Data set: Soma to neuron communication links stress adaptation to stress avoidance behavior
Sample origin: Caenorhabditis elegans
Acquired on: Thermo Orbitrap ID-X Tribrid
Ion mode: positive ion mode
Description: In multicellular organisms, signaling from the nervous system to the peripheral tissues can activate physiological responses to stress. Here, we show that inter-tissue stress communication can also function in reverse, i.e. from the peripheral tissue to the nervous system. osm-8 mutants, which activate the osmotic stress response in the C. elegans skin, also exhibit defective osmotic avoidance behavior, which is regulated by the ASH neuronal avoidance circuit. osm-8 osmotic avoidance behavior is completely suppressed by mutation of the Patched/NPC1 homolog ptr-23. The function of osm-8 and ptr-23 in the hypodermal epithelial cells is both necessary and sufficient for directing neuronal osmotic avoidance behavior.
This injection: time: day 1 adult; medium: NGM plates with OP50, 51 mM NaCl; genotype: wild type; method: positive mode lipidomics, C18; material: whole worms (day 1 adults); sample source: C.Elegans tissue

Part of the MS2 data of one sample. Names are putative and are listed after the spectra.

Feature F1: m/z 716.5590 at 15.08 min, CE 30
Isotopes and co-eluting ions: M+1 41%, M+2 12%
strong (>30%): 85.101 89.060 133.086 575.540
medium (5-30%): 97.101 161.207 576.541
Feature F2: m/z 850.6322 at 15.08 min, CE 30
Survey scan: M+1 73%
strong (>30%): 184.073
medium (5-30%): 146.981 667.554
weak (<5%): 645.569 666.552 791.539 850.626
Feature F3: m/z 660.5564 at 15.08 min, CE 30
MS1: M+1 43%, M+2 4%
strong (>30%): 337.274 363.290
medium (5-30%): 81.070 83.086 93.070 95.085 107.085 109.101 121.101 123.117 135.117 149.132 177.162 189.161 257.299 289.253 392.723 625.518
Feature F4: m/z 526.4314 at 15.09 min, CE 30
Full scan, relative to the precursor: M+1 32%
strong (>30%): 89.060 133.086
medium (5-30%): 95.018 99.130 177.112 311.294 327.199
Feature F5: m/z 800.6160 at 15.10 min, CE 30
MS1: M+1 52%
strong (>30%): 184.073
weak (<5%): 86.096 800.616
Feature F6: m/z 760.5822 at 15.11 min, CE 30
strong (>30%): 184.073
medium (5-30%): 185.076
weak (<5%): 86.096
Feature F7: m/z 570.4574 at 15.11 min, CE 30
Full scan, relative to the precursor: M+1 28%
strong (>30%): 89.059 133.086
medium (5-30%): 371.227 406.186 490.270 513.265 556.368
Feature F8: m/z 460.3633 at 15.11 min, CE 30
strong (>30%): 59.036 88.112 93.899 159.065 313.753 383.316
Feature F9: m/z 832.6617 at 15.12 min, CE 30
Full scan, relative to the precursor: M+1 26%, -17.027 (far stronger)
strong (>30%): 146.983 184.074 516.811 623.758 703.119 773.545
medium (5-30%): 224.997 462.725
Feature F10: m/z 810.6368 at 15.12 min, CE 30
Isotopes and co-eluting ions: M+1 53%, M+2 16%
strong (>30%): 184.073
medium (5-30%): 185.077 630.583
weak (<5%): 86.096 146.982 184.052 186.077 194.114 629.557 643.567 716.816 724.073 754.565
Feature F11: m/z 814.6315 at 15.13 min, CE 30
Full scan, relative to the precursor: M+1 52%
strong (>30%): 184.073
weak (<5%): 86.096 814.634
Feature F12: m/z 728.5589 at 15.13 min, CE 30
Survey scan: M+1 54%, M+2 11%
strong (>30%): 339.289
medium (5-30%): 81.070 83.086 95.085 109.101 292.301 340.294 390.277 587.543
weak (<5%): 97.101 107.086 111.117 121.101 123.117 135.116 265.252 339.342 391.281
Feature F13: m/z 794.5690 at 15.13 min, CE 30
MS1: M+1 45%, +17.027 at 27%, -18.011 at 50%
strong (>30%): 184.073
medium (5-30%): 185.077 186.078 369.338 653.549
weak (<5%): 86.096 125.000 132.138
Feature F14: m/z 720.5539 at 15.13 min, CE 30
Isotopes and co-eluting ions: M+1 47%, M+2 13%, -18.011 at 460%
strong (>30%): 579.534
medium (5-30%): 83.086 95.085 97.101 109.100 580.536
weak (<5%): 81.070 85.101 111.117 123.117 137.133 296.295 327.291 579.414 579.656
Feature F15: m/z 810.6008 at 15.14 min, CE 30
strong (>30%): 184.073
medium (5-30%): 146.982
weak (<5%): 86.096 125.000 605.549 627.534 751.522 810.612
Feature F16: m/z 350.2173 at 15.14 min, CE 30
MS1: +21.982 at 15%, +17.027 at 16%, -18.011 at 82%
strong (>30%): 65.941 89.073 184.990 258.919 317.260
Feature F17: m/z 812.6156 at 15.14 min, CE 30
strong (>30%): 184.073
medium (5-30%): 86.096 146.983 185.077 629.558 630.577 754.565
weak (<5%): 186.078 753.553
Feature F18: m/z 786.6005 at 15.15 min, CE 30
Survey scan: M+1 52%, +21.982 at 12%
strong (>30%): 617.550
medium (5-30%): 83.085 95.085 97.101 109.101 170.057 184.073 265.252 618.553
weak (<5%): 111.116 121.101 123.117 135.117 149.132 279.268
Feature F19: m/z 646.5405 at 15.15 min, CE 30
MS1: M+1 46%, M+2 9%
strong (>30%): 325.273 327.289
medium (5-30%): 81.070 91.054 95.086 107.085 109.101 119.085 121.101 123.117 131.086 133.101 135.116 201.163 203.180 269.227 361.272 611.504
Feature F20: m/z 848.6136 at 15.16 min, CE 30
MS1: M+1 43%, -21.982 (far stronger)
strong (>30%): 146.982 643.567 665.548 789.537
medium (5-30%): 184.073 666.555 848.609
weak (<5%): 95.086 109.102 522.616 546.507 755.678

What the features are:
F1 (716.5590): Ion formula probably C40H79NO7P+.
Peak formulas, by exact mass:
- m/z 85.101 C6H13+
- m/z 97.101 C7H13+
F2 (850.6322): Likely formula C49H88NO8P ([M+H]+, ion C49H89NO8P+). Class: Glycerophospholipids.
Peak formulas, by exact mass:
- m/z 184.073 C5H15NO4P+
- m/z 850.626 C49H89NO8P+ precursor
F3 (660.5564): Fragments are those of a diacylglycerol. Mass fits DG 18:2_20:3, C41H70O5, as [M+NH4]+. Double-bond positions are not determined.
Peak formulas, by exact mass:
- m/z 81.070 C6H9+
- m/z 83.086 C6H11+
- m/z 93.070 C7H9+
- m/z 95.085 C7H11+
- m/z 107.085 C8H11+
- m/z 109.101 C8H13+
- m/z 121.101 C9H13+
- m/z 123.117 C9H15+
- m/z 135.117 C10H15+
- m/z 149.132 C11H17+
- m/z 625.518 C41H69O4+
F4 (526.4314): Likely formula C27H56O8 ([M+NH4]+, ion C27H60NO8+). Class: Organooxygen compounds.
Ranked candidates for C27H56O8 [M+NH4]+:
- CCCCCCCCCCCCCOCCOCCOCCOCCOCCOCCOCCO 0.19
- CCCCCCCCCCCC(C)OCCOCCOCCOCCOCCOCCOCCO (in silico) 0.10
- other 0.71
F5 (800.6160): Likely formula C45H86NO8P ([M+H]+, ion C45H87NO8P+). Class: Glycerophospholipids.
Peak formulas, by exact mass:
- m/z 184.073 C5H15NO4P+
- m/z 800.616 C45H87NO8P+ precursor
F6 (760.5822): Likely formula C42H82NO8P ([M+H]+, ion C42H83NO8P+). Class: Glycerophospholipids.
Peak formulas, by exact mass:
- m/z 184.073 C5H15NO4P+
F7 (570.4574): Likely formula C29H60O9 ([M+NH4]+, ion C29H64NO9+). Class: Organooxygen compounds.
Peak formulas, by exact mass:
- m/z 89.059 C4H9O2+
- m/z 133.086 C6H13O3+
- m/z 371.227 C16H35O9+
Ranked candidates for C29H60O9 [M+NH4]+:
- CCCCCCCCCCCC(C)OCCOCCOCCOCCOCCOCCOCCOCCO 0.26
- CCCCCCCCCCCCCOCCOCCOCCOCCOCCOCCOCCOCCO 0.14
- CCCCCCCCCCC(CC)OCCOCCOCCOCCOCCOCCOCCOCCO (in silico) 0.04
- CCCCCCC(CCCCCC)OCCOCCOCCOCCOCCOCCOCCOCCO (in silico) 0.03
- other 0.53
F8 (460.3633): Ion formula C25H50NO6+; adduct and structure open.
Peak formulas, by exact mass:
- m/z 159.065 C7H11O4+
- m/z 383.316 C23H43O4+
F9 (832.6617): No confident match or formula.
F10 (810.6368): Ion formula C47H89NO7P+; adduct and structure open. Class: Glycerophospholipids.
Peak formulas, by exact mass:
- m/z 184.073 C5H15NO4P+
F11 (814.6315): Likely formula C46H88NO8P ([M+H]+, ion C46H89NO8P+). Class: Glycerophospholipids.
Peak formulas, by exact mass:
- m/z 184.073 C5H15NO4P+
- m/z 814.634 C46H89NO8P+ precursor
F12 (728.5589): Likely formula C41H78NO7P ([M+H]+, ion C41H79NO7P+). Class: Glycerophospholipids.
Peak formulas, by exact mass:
- m/z 81.070 C6H9+
- m/z 83.086 C6H11+
- m/z 95.085 C7H11+
- m/z 109.101 C8H13+
- m/z 123.117 C9H15+
- m/z 135.116 C10H15+
- m/z 265.252 C18H33O+
- m/z 339.289 C21H39O3+
- m/z 390.277 C20H41NO4P+
F13 (794.5690): Ion formula C45H81NO8P+; adduct and structure open. Class: Glycerophospholipids.
Peak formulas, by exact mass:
- m/z 132.138 C7H18NO+
- m/z 184.073 C5H15NO4P+
- m/z 653.549 C43H73O4+
F14 (720.5539): PE 34:0, C39H78NO8P, [M+H]+; phosphatidylethanolamine by its class-specific fragments. Sum composition; the individual chains are not resolved.
Peak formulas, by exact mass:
- m/z 83.086 C6H11+
- m/z 95.085 C7H11+
- m/z 97.101 C7H13+
- m/z 109.100 C8H13+
- m/z 123.117 C9H15+
- m/z 296.295 C19H38NO+
- m/z 579.534 C37H71O4+
F15 (810.6008): Likely formula C46H84NO8P ([M+H]+, ion C46H85NO8P+). Class: Glycerophospholipids.
Peak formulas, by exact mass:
- m/z 86.096 C5H12N+
- m/z 184.073 C5H15NO4P+
- m/z 627.534 C41H71O4+
F16 (350.2173): No confident match or formula.
F17 (812.6156): [M+H]+ of PC 38:3, C46H86NO8P.
Peak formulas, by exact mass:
- m/z 86.096 C5H12N+
- m/z 184.073 C5H15NO4P+
F18 (786.6005): Ion formula C44H85NO8P+; adduct and structure open. Class: Glycerophospholipids.
Peak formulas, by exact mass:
- m/z 83.085 C6H11+
- m/z 95.085 C7H11+
- m/z 97.101 C7H13+
- m/z 109.101 C8H13+
- m/z 121.101 C9H13+
- m/z 135.117 C10H15+
- m/z 170.057 C4H13NO4P+
- m/z 184.073 C5H15NO4P+
- m/z 265.252 C18H33O+
- m/z 617.550 C40H73O4+
F19 (646.5405): DG 37:5, C40H68O5, [M+NH4]+; diacylglycerol by its class-specific fragments.
Peak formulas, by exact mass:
- m/z 81.070 C6H9+
- m/z 91.054 C7H7+
- m/z 95.086 C7H11+
- m/z 107.085 C8H11+
- m/z 109.101 C8H13+
- m/z 119.085 C9H11+
- m/z 121.101 C9H13+
- m/z 123.117 C9H15+
- m/z 131.086 C10H11+
- m/z 133.101 C10H13+
- m/z 135.116 C10H15+
- m/z 201.163 C15H21+
- m/z 325.273 C20H37O3+
- m/z 327.289 C20H39O3+
- m/z 361.272 C23H37O3+
F20 (848.6136): Ion formula probably C47H88NNaO8P+.
Peak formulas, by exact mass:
- m/z 95.086 C7H11+
- m/z 146.982 C2H5NaO4P+
- m/z 546.507 C32H68NO5+
- m/z 666.555 C38H78NNaO4P+
- m/z 789.537 C44H79NaO8P+
- m/z 848.609 C47H88NNaO8P+ precursor
